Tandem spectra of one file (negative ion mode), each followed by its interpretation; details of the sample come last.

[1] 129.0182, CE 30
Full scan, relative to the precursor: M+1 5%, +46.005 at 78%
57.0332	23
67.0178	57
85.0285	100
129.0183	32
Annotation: Composition C5H5O4-; not identified further. Confidence 1.00. Eluted at 1.8 min.
Peak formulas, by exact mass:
- 129.0183: precursor
- 85.0285: C4H5O2- loss of CO2
- 67.0178: C4H3O- loss of CH2O3
- 57.0332: C3H5O- loss of C2O3

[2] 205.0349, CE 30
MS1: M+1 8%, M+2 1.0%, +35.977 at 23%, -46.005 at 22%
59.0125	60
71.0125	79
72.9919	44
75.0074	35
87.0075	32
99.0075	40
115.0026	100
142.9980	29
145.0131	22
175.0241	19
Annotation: Composition C7H9O7-; not identified further. Confidence 1.00. Eluted at 1.8 min.
Peak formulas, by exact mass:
- 175.0241: C6H7O6- loss of CH2O
- 145.0131: C5H5O5- loss of C2H4O2
- 142.9980: C5H3O5- loss of C2H6O2
- 115.0026: C4H3O4- loss of C3H6O3
- 99.0075: C4H3O3-
- 87.0075: C3H3O3-
- 75.0074: C2H3O3-
- 72.9919: C2HO3-
- 71.0125: C3H3O2-
- 59.0125: C2H3O2-

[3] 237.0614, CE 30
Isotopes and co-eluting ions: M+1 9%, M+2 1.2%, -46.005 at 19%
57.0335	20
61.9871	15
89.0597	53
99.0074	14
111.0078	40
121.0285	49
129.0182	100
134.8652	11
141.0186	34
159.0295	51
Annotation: Composition C8H13O8-; not identified further. Confidence 0.98. Eluted at 1.8 min.
Peak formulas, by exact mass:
- 159.0295: C6H7O5- loss of C2H6O3
- 141.0186: C6H5O4- loss of C2H8O4
- 129.0182: C5H5O4-
- 121.0285: C7H5O2-
- 111.0078: C5H3O3-
- 99.0074: C4H3O3-
- 89.0597: C4H9O2-
- 57.0335: C3H5O-

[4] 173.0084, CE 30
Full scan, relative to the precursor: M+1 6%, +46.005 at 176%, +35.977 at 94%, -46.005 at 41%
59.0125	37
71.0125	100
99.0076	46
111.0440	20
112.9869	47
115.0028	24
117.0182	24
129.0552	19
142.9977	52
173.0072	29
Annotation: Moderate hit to Dehydroascorbic acid, O=C1OC(C(O)CO)C(=O)C1=O; C6H6O6 as [M-H]-. The formula is firmer than the structure. Belongs to Organoheterocyclic compounds / Lactones. Eluted at 1.8 min.
Peak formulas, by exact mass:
- 173.0072: precursor
- 142.9977: C5H3O5- loss of CH2O
- 115.0028: C4H3O4- loss of C2H2O2
- 112.9869: C4HO4- loss of C2H4O2
- 99.0076: C4H3O3- loss of C2H2O3
- 71.0125: C3H3O2-
- 59.0125: C2H3O2-

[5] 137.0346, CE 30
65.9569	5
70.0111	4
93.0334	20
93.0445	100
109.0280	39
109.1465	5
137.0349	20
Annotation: C6H5N2O2-; most likely C6H6N2O2 as [M-H]-. No structure assigned. Confidence 0.91. Eluted at 1.8 min.
Peak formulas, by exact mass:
- 137.0349: precursor
- 93.0445: C5H5N2- loss of CO2
Candidates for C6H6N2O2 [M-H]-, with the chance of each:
- 6-aminonicotinic acid, Nc1ccc(C(=O)O)cn1, p=13%
- 2-aminonicotinic acid, Nc1ncccc1C(=O)O, p=5%
- 5-methylidene-4H-pyridazine-6-carboxylic acid, C=C1CC=NN=C1C(=O)O, p=4%
- Urocanic acid, O=C(O)C=Cc1cnc[nH]1, p=4%
- 4-aminonicotinic acid, Nc1ccncc1C(=O)O, p=3%
- not listed, p=71%

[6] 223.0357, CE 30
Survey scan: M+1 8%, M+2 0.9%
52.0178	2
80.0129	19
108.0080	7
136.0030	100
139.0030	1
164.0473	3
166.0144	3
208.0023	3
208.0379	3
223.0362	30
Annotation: Best ion formula, uncertain: C9H7N2O5-. Confidence 0.55. Eluted at 1.8 min.
Peak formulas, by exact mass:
- 223.0362: precursor
- 80.0129: C4H2NO-

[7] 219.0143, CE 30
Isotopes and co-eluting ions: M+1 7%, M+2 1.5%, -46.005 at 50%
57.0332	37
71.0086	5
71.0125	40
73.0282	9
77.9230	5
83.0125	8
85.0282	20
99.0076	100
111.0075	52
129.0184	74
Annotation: Composition C7H7O8-; not identified further. Confidence 0.99. Eluted at 1.8 min.
Peak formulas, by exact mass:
- 129.0184: C5H5O4- loss of C2H2O4
- 111.0075: C5H3O3-
- 99.0076: C4H3O3-
- 85.0282: C4H5O2-
- 83.0125: C4H3O2-
- 73.0282: C3H5O2-
- 71.0125: C3H3O2-
- 57.0332: C3H5O-

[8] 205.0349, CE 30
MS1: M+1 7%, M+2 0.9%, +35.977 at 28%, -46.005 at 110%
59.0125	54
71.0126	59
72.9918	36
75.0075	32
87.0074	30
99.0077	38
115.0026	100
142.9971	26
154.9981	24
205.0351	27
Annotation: Composition C7H9O7-; not identified further. Confidence 1.00. Eluted at 1.8 min.
Peak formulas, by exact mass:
- 205.0351: precursor
- 142.9971: C5H3O5- loss of C2H6O2
- 115.0026: C4H3O4- loss of C3H6O3
- 99.0077: C4H3O3-
- 87.0074: C3H3O3-
- 75.0075: C2H3O3-
- 72.9918: C2HO3-
- 71.0126: C3H3O2-
- 59.0125: C2H3O2-

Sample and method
Sample origin: Arabidopsis thaliana
Instrument: Thermo Q Exactive HF hybrid Orbitrap
Preparation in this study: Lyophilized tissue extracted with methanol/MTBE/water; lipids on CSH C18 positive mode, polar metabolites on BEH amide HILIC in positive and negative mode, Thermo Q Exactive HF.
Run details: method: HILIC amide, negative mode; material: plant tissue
Study: Arabidopsis Nit1 knockout metabolomics
Repository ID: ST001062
